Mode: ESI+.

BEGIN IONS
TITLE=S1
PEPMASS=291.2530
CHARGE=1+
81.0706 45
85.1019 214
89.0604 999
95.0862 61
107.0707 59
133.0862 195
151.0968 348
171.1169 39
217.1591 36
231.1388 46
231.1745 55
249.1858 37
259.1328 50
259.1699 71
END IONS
C16H35O4+; most likely C16H34O4 as [M+H]+. No structure assigned. Estimated probability 0.93. tR 622 s.
Ranked candidates for C16H34O4 [M+H]+: 2-[2-(2-decoxyethoxy)ethoxy]ethanol, CCCCCCCCCCOCCOCCOCCO (0.30); 2-[2-[2-(8-methylnonoxy)ethoxy]ethoxy]ethanol, CC(C)CCCCCCCOCCOCCOCCO (0.16); 2-[2-[2-(7-methylnonoxy)ethoxy]ethoxy]ethanol, CCC(C)CCCCCCOCCOCCOCCO (0.06); 2-[2-[2-(3-methylnonoxy)ethoxy]ethoxy]ethanol, CCCCCCC(C)CCOCCOCCOCCO (0.06); something else (0.42)
Peak formulas, by exact mass: 151.0968: C6H15O4+; 107.0707: C4H11O3+; 95.0862: C7H11+; 85.1019: C6H13+; 81.0706: C6H9+

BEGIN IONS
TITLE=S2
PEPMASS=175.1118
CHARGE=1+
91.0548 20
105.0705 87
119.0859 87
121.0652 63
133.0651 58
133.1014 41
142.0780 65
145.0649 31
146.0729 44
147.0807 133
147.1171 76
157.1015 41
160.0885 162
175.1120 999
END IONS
Ion formula C12H15O+; adduct and structure open. Estimated probability 1.00. tR 621 s.
Peak formulas, by exact mass: 175.1120: C12H15O+ precursor; 160.0885: C11H12O+•; 157.1015: C12H13+ loss of H2O; 147.1171: C11H15+ loss of CO; 147.0807: C10H11O+ loss of C2H4; 146.0729: C10H10O+•; 145.0649: C10H9O+ loss of C2H6; 142.0780: C11H10+•; 133.1014: C10H13+ loss of C2H2O; 133.0651: C9H9O+ loss of C3H6; 121.0652: C8H9O+ loss of C4H6; 119.0859: C9H11+ loss of C3H4O; 105.0705: C8H9+ loss of C4H6O; 91.0548: C7H7+ loss of C5H8O

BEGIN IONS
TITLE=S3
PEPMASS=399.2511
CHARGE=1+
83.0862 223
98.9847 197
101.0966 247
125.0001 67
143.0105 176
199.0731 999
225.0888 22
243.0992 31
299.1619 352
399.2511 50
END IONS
[M+H]+ of Tri(butoxyethyl)phosphate (C18H39O7P); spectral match. CCCCOCCOP(=O)(OCCOCCCC)OCCOCCCC. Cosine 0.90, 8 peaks. tR 624 s.
Peak formulas, by exact mass: 399.2511: C18H40O7P+ precursor; 299.1619: C12H28O6P+ from *OP(=O)(OCCOCCCC)OCCOCCCC; 243.0992: C8H20O6P+; 225.0888: C8H18O5P+; 199.0731: C6H16O5P+; 143.0105: C2H8O5P+; 125.0001: C2H6O4P+; 101.0966: C6H13O+ from *CCOCCCC; 98.9847: H4O4P+; 83.0862: C6H11+

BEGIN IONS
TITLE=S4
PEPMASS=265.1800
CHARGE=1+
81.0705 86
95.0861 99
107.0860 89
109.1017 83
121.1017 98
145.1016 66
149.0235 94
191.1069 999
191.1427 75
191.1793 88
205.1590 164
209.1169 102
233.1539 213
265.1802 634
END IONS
Ion formula C16H25O3+; adduct and structure open. Estimated probability 1.00. tR 618 s.
Peak formulas, by exact mass: 265.1802: C16H25O3+ precursor; 233.1539: C15H21O2+ loss of CH4O; 205.1590: C14H21O+ loss of C2H4O2; 191.1793: C14H23+ loss of C2H2O3; 191.1427: C13H19O+ loss of C3H6O2; 191.1069: C12H15O2+ loss of C4H10O; 145.1016: C11H13+; 121.1017: C9H13+; 109.1017: C8H13+; 107.0860: C8H11+; 95.0861: C7H11+; 81.0705: C6H9+

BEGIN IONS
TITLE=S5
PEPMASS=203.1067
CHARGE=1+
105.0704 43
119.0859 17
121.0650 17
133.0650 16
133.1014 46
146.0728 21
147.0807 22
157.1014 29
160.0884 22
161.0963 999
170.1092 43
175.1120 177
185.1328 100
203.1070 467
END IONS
Ion formula C13H15O2+; adduct and structure open. Estimated probability 1.00. tR 621 s.
Peak formulas, by exact mass: 203.1070: C13H15O2+ precursor; 175.1120: C12H15O+ loss of CO; 161.0963: C11H13O+ loss of C2H2O; 133.1014: C10H13+ loss of C3H2O2; 105.0704: C8H9+ loss of C5H6O2

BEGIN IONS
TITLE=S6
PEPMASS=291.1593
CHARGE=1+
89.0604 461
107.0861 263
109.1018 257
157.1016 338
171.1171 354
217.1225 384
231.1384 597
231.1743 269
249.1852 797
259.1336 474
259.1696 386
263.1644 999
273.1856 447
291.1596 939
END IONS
Ion formula C17H23O4+; adduct and structure open. Estimated probability 0.91. tR 609 s.
Peak formulas, by exact mass: 291.1596: C17H23O4+ precursor; 263.1644: C16H23O3+ loss of CO; 259.1336: C16H19O3+ loss of CH4O; 231.1384: C15H19O2+ loss of C2H4O2; 217.1225: C14H17O2+ loss of C3H6O2; 171.1171: C13H15+; 157.1016: C12H13+; 109.1018: C8H13+; 107.0861: C8H11+

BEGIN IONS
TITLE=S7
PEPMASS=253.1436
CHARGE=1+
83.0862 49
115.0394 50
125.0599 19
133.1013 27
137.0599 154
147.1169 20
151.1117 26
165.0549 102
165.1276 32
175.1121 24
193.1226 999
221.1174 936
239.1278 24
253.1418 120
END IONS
C14H21O4+; most likely C14H20O4 as [M+H]+. No structure assigned. Estimated probability 0.98. tR 633 s.
Ranked candidates for C14H20O4 [M+H]+: COC(=O)CCC(=O)C1=C(C)C(=O)CCC1(C)C (in silico) (0.09); COC(=O)C1(C)CC2C(=O)CC1(C)C(=O)C2(C)C (0.07); something else (0.84)
Peak formulas, by exact mass: 253.1418: C14H21O4+ precursor; 221.1174: C13H17O3+ loss of CH4O; 193.1226: C12H17O2+ loss of C2H4O2; 165.0549: C9H9O3+ loss of C5H12O; 137.0599: C8H9O2+; 115.0394: C5H7O3+; 83.0862: C6H11+

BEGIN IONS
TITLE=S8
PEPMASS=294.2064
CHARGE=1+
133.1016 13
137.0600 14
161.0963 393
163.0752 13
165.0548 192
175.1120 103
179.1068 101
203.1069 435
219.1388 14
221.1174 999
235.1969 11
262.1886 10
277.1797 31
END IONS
Ion formula C17H28NO3+; adduct and structure open. Estimated probability 1.00. tR 627 s.
Peak formulas, by exact mass: 221.1174: C13H17O3+ loss of C4H11N; 179.1068: C11H15O2+; 175.1120: C12H15O+; 165.0548: C9H9O3+; 161.0963: C11H13O+

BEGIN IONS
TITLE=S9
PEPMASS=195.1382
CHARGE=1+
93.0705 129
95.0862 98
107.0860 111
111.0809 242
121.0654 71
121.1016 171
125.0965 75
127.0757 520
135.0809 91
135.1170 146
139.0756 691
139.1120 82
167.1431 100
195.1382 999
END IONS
Ion formula C12H19O2+; adduct and structure open. Estimated probability 1.00. tR 613 s.
Peak formulas, by exact mass: 195.1382: C12H19O2+ precursor; 167.1431: C11H19O+ loss of CO; 139.1120: C9H15O+ loss of C3H4O; 139.0756: C8H11O2+ loss of C4H8; 135.1170: C10H15+ loss of C2H4O2; 135.0809: C9H11O+ loss of C3H8O; 127.0757: C7H11O2+ loss of C5H8; 125.0965: C8H13O+ loss of C4H6O; 121.1016: C9H13+ loss of C3H6O2; 121.0654: C8H9O+ loss of C4H10O; 111.0809: C7H11O+ loss of C5H8O; 107.0860: C8H11+ loss of C4H8O2; 95.0862: C7H11+; 93.0705: C7H9+

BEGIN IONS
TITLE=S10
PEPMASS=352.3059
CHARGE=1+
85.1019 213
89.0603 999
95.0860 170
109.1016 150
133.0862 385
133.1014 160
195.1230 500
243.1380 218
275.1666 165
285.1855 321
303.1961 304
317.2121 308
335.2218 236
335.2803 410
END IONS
C18H42NO5+; most likely C18H38O5 as [M+NH4]+. No structure assigned. Class: Organooxygen compounds. Estimated probability 0.94. tR 623 s.
Ranked candidates for C18H38O5 [M+NH4]+: 2-[2-[2-(2-decoxyethoxy)ethoxy]ethoxy]ethanol, CCCCCCCCCCOCCOCCOCCOCCO (0.19); something else (0.81)
Peak formulas, by exact mass: 335.2803: C18H39O5+ loss of NH3; 195.1230: C8H19O5+; 133.1014: C10H13+; 109.1016: C8H13+; 95.0860: C7H11+; 85.1019: C6H13+

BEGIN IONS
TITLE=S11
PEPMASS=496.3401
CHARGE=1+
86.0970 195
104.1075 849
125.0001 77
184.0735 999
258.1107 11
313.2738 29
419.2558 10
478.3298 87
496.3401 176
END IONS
[M+H]+ of LPC 16:0, C24H50NO7P (rule-based lipid annotation). tR 615 s.
Peak formulas, by exact mass: 496.3401: C24H51NO7P+ precursor; 478.3298: C24H49NO6P+ loss of H2O; 184.0735: C5H15NO4P+; 125.0001: C2H6O4P+; 104.1075: C5H14NO+; 86.0970: C5H12N+

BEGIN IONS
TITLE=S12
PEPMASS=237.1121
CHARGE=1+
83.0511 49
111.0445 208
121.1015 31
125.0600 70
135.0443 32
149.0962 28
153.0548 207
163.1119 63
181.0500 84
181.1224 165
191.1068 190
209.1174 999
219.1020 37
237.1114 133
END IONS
Ion formula C13H17O4+; adduct and structure open. Estimated probability 0.99. tR 605 s.
Peak formulas, by exact mass: 237.1114: C13H17O4+ precursor; 209.1174: C12H17O3+ loss of CO; 191.1068: C12H15O2+ loss of CH2O2; 181.1224: C11H17O2+ loss of C2O2; 181.0500: C9H9O4+ loss of C4H8; 163.1119: C11H15O+ loss of C2H2O3; 153.0548: C8H9O3+ loss of C5H8O; 125.0600: C7H9O2+; 111.0445: C6H7O2+

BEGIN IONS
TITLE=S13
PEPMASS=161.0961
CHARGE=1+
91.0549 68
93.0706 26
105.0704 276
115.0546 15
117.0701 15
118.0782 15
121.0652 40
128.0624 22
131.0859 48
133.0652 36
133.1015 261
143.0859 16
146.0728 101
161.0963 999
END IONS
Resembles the [M+H]+ spectrum of 4-Phenyl-3-buten-2-one (CC(=O)C=Cc1ccccc1, m/z 147.0804); the precursor differs by +CH2. 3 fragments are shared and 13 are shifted. Ion C11H13O+, neutral C11H12O. Most simply one more CH2 (methylated form or homolog), position undetermined. The scaffold is a hypothesis. tR 621 s.
Peak formulas, by exact mass: 161.0963: C11H13O+ precursor; 146.0728: C10H10O+•; 143.0859: C11H11+ loss of H2O; 133.1015: C10H13+ loss of CO; 131.0859: C10H11+ loss of CH2O; 121.0652: C8H9O+ loss of C3H4; 117.0701: C9H9+ loss of C2H4O; 115.0546: C9H7+ loss of C2H6O; 105.0704: C8H9+ loss of C3H4O; 93.0706: C7H9+ loss of C4H4O; 91.0549: C7H7+ loss of C4H6O

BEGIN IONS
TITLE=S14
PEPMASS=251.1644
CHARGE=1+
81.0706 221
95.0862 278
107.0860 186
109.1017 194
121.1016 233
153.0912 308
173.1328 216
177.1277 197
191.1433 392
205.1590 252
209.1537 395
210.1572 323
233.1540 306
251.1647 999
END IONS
Ion formula C15H23O3+; adduct and structure open. Estimated probability 1.00. tR 616 s.
Peak formulas, by exact mass: 251.1647: C15H23O3+ precursor; 233.1540: C15H21O2+ loss of H2O; 209.1537: C13H21O2+ loss of C2H2O; 205.1590: C14H21O+ loss of CH2O2; 191.1433: C13H19O+ loss of C2H4O2; 177.1277: C12H17O+ loss of C3H6O2; 173.1328: C13H17+ loss of C2H6O3; 153.0912: C9H13O2+ loss of C6H10O; 121.1016: C9H13+; 109.1017: C8H13+; 107.0860: C8H11+; 95.0862: C7H11+; 81.0706: C6H9+

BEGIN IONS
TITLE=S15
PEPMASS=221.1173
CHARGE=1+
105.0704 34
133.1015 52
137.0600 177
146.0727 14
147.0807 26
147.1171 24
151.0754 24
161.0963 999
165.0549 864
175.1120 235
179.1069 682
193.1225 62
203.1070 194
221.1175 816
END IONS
Ion formula C13H17O3+; adduct and structure open. Estimated probability 1.00. tR 623 s.
Peak formulas, by exact mass: 221.1175: C13H17O3+ precursor; 203.1070: C13H15O2+ loss of H2O; 193.1225: C12H17O2+ loss of CO; 179.1069: C11H15O2+ loss of C2H2O; 175.1120: C12H15O+ loss of CH2O2; 165.0549: C9H9O3+ loss of C4H8; 161.0963: C11H13O+ loss of C2H4O2; 137.0600: C8H9O2+ loss of C5H8O; 133.1015: C10H13+ loss of C3H4O3

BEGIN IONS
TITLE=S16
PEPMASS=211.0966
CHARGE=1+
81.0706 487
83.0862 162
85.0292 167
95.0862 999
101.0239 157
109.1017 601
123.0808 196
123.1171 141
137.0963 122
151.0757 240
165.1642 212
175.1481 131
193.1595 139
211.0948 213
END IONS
Ion formula C11H15O4+; adduct and structure open. Estimated probability 0.99. tR 621 s.
Peak formulas, by exact mass: 211.0948: C11H15O4+ precursor; 151.0757: C9H11O2+ loss of C2H4O2; 137.0963: C9H13O+ loss of C2H2O3; 123.1171: C9H15+ loss of C2O4; 123.0808: C8H11O+ loss of C3H4O3; 109.1017: C8H13+; 101.0239: C4H5O3+; 95.0862: C7H11+; 85.0292: C4H5O2+; 83.0862: C6H11+; 81.0706: C6H9+

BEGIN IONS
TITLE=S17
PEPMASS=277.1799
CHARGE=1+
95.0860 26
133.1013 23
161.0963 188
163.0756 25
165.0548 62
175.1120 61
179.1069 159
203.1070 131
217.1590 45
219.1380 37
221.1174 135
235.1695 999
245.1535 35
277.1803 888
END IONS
Ion formula C17H25O3+; adduct and structure open. Estimated probability 1.00. tR 626 s.
Peak formulas, by exact mass: 277.1803: C17H25O3+ precursor; 235.1695: C15H23O2+ loss of C2H2O; 221.1174: C13H17O3+ loss of C4H8; 217.1590: C15H21O+ loss of C2H4O2; 203.1070: C13H15O2+ loss of C4H10O; 179.1069: C11H15O2+ loss of C6H10O; 175.1120: C12H15O+; 165.0548: C9H9O3+; 161.0963: C11H13O+

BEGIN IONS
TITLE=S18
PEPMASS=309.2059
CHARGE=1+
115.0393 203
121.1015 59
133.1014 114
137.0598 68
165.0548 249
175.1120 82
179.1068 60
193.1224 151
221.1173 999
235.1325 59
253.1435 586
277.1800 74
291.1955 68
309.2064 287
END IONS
Ion formula C18H29O4+; adduct and structure open. Estimated probability 1.00. tR 606 s.
Peak formulas, by exact mass: 309.2064: C18H29O4+ precursor; 291.1955: C18H27O3+ loss of H2O; 277.1800: C17H25O3+ loss of CH4O; 253.1435: C14H21O4+ loss of C4H8; 221.1173: C13H17O3+ loss of C5H12O; 193.1224: C12H17O2+; 179.1068: C11H15O2+; 175.1120: C12H15O+; 165.0548: C9H9O3+; 137.0598: C8H9O2+; 133.1014: C10H13+; 121.1015: C9H13+; 115.0393: C5H7O3+

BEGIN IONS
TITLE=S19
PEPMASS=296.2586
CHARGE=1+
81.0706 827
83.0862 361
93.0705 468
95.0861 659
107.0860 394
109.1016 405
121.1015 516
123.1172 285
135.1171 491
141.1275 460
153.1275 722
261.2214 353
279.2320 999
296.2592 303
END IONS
Ion formula C18H34NO2+; adduct and structure open. Estimated probability 1.00. tR 617 s.
Peak formulas, by exact mass: 296.2592: C18H34NO2+ precursor; 279.2320: C18H31O2+ loss of NH3; 261.2214: C18H29O+ loss of H2O + NH3; 153.1275: C10H17O+; 141.1275: C9H17O+; 135.1171: C10H15+; 123.1172: C9H15+; 121.1015: C9H13+; 109.1016: C8H13+; 107.0860: C8H11+; 95.0861: C7H11+; 93.0705: C7H9+; 83.0862: C6H11+; 81.0706: C6H9+

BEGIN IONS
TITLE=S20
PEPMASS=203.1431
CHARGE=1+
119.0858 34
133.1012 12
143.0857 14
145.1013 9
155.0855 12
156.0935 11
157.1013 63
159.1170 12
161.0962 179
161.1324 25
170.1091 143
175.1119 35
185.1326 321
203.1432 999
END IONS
Ion formula C14H19O+; adduct and structure open. Estimated probability 1.00. tR 622 s.
Peak formulas, by exact mass: 203.1432: C14H19O+ precursor; 185.1326: C14H17+ loss of H2O; 175.1119: C12H15O+ loss of C2H4; 170.1091: C13H14+•; 161.1324: C12H17+ loss of C2H2O; 161.0962: C11H13O+ loss of C3H6; 157.1013: C12H13+ loss of C2H6O; 143.0857: C11H11+ loss of C3H8O; 119.0858: C9H11+ loss of C5H8O

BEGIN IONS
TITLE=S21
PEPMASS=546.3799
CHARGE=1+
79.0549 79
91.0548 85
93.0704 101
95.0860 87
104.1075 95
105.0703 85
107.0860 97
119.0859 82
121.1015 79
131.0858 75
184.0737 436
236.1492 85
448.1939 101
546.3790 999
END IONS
[M+H]+ of LDGTS 22:6, C32H51NO6 (rule-based lipid annotation). tR 607 s.
Peak formulas, by exact mass: 546.3790: C32H52NO6+ precursor; 236.1492: C10H22NO5+; 131.0858: C10H11+; 121.1015: C9H13+; 119.0859: C9H11+; 107.0860: C8H11+; 105.0703: C8H9+; 95.0860: C7H11+; 93.0704: C7H9+; 91.0548: C7H7+; 79.0549: C6H7+

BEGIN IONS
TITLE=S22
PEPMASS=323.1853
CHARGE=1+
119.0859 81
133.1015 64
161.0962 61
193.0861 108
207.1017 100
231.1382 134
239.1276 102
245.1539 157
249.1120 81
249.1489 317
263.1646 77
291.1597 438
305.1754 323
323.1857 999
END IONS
Ion formula C18H27O5+; adduct and structure open. Estimated probability 1.00. tR 606 s.
Peak formulas, by exact mass: 323.1857: C18H27O5+ precursor; 305.1754: C18H25O4+ loss of H2O; 291.1597: C17H23O4+ loss of CH4O; 263.1646: C16H23O3+ loss of C2H4O2; 249.1489: C15H21O3+ loss of C3H6O2; 249.1120: C14H17O4+ loss of C4H10O; 245.1539: C16H21O2+ loss of C2H6O3; 231.1382: C15H19O2+ loss of C3H8O3; 207.1017: C12H15O3+; 193.0861: C11H13O3+; 161.0962: C11H13O+; 133.1015: C10H13+; 119.0859: C9H11+

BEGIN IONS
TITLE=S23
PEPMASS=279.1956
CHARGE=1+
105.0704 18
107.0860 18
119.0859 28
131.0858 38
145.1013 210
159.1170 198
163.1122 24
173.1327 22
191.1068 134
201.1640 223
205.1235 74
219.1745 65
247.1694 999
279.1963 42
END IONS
Ion formula C17H27O3+; adduct and structure open. Estimated probability 1.00. tR 620 s.
Peak formulas, by exact mass: 279.1963: C17H27O3+ precursor; 247.1694: C16H23O2+ loss of CH4O; 219.1745: C15H23O+ loss of C2H4O2; 205.1235: C13H17O2+ loss of C4H10O; 201.1640: C15H21+ loss of C2H6O3; 191.1068: C12H15O2+ loss of C5H12O; 159.1170: C12H15+; 145.1013: C11H13+

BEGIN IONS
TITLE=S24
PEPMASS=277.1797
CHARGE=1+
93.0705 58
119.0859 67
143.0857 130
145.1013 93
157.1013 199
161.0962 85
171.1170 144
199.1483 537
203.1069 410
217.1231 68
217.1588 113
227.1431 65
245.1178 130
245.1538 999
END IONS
Ion formula C17H25O3+; adduct and structure open. Estimated probability 1.00. tR 606 s.
Peak formulas, by exact mass: 245.1538: C16H21O2+ loss of CH4O; 227.1431: C16H19O+ loss of CH6O2; 217.1588: C15H21O+ loss of C2H4O2; 217.1231: C14H17O2+ loss of C3H8O; 203.1069: C13H15O2+ loss of C4H10O; 199.1483: C15H19+ loss of C2H6O3; 171.1170: C13H15+; 161.0962: C11H13O+; 157.1013: C12H13+; 145.1013: C11H13+; 143.0857: C11H11+; 119.0859: C9H11+; 93.0705: C7H9+

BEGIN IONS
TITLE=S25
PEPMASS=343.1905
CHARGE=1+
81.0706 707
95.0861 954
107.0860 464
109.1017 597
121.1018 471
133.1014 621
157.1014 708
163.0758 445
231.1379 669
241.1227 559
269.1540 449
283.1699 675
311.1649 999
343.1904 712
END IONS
Ion formula C21H27O4+; adduct and structure open. Estimated probability 0.98. tR 630 s.
Peak formulas, by exact mass: 343.1904: C21H27O4+ precursor; 311.1649: C20H23O3+ loss of CH4O; 283.1699: C19H23O2+ loss of C2H4O2; 269.1540: C18H21O2+ loss of C3H6O2; 241.1227: C16H17O2+; 231.1379: C15H19O2+; 163.0758: C10H11O2+; 157.1014: C12H13+; 133.1014: C10H13+; 121.1018: C9H13+; 109.1017: C8H13+; 107.0860: C8H11+; 95.0861: C7H11+; 81.0706: C6H9+

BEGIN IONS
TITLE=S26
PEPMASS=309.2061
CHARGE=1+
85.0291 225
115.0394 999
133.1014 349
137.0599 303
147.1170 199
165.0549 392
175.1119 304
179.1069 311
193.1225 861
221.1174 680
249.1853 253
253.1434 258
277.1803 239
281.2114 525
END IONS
Ion formula C18H29O4+; adduct and structure open. Estimated probability 1.00. tR 630 s.
Peak formulas, by exact mass: 281.2114: C17H29O3+ loss of CO; 277.1803: C17H25O3+ loss of CH4O; 253.1434: C14H21O4+ loss of C4H8; 249.1853: C16H25O2+ loss of C2H4O2; 221.1174: C13H17O3+ loss of C5H12O; 193.1225: C12H17O2+; 179.1069: C11H15O2+; 175.1119: C12H15O+; 165.0549: C9H9O3+; 147.1170: C11H15+; 137.0599: C8H9O2+; 133.1014: C10H13+; 115.0394: C5H7O3+; 85.0291: C4H5O2+

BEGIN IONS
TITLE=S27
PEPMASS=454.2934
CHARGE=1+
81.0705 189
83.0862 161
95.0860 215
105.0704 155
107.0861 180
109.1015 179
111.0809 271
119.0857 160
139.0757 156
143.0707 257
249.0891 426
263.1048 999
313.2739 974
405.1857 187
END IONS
LPE 16:0, C21H44NO7P, [M+H]+; lysophosphatidylethanolamine by its class-specific fragments. Branching and the place of the chain on the backbone are not determined. tR 612 s.
Peak formulas, by exact mass: 313.2739: C19H37O3+; 249.0891: C10H18O5P+; 143.0707: C7H11O3+; 139.0757: C8H11O2+; 119.0857: C9H11+; 111.0809: C7H11O+; 109.1015: C8H13+; 107.0861: C8H11+; 105.0704: C8H9+; 95.0860: C7H11+; 83.0862: C6H11+; 81.0705: C6H9+

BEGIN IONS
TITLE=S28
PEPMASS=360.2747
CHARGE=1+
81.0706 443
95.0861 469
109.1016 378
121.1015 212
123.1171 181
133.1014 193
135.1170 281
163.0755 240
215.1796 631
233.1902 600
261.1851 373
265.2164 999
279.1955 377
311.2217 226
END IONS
C19H38NO5+; most likely C19H34O5 as [M+NH4]+. No structure assigned. Estimated probability 0.97. tR 628 s.
Peak formulas, by exact mass: 311.2217: C18H31O4+ loss of CH7NO; 279.1955: C17H27O3+ loss of C2H11NO2; 265.2164: C17H29O2+ loss of C2H9NO3; 261.1851: C17H25O2+ loss of C2H13NO3; 233.1902: C16H25O+; 215.1796: C16H23+; 163.0755: C10H11O2+; 135.1170: C10H15+; 133.1014: C10H13+; 123.1171: C9H15+; 121.1015: C9H13+; 109.1016: C8H13+; 95.0861: C7H11+; 81.0706: C6H9+

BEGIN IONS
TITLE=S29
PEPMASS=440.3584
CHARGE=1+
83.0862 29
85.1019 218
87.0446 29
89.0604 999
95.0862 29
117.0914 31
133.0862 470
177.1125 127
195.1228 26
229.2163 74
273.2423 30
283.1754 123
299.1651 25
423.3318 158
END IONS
C22H50NO7+; most likely C22H46O7 as [M+NH4]+. No structure assigned. Estimated probability 0.99. tR 620 s.
Ranked candidates for C22H46O7 [M+NH4]+: CCCCCCCCCCOCCOCCOCCOCCOCCOCCO (0.44); CC(C)CCCCCCCOCCOCCOCCOCCOCCOCCO (0.05); something else (0.51)
Peak formulas, by exact mass: 423.3318: C22H47O7+ loss of NH3; 283.1754: C12H27O7+; 229.2163: C14H29O2+; 177.1125: C8H17O4+; 133.0862: C6H13O3+; 89.0604: C4H9O2+; 85.1019: C6H13+

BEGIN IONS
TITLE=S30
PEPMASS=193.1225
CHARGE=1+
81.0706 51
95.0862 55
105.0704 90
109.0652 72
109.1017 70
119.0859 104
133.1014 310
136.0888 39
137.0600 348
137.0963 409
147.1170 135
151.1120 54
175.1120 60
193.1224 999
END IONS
Ion formula C12H17O2+; adduct and structure open. Estimated probability 1.00. tR 633 s.
Peak formulas, by exact mass: 193.1224: C12H17O2+ precursor; 175.1120: C12H15O+ loss of H2O; 151.1120: C10H15O+ loss of C2H2O; 147.1170: C11H15+ loss of CH2O2; 137.0963: C9H13O+ loss of C3H4O; 137.0600: C8H9O2+ loss of C4H8; 133.1014: C10H13+ loss of C2H4O2; 119.0859: C9H11+ loss of C3H6O2; 109.1017: C8H13+ loss of C4H4O2; 109.0652: C7H9O+ loss of C5H8O; 105.0704: C8H9+ loss of C4H8O2; 95.0862: C7H11+ loss of C5H6O2; 81.0706: C6H9+

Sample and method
Source given for the study: environmental samples
MS platform: Q Exactive
This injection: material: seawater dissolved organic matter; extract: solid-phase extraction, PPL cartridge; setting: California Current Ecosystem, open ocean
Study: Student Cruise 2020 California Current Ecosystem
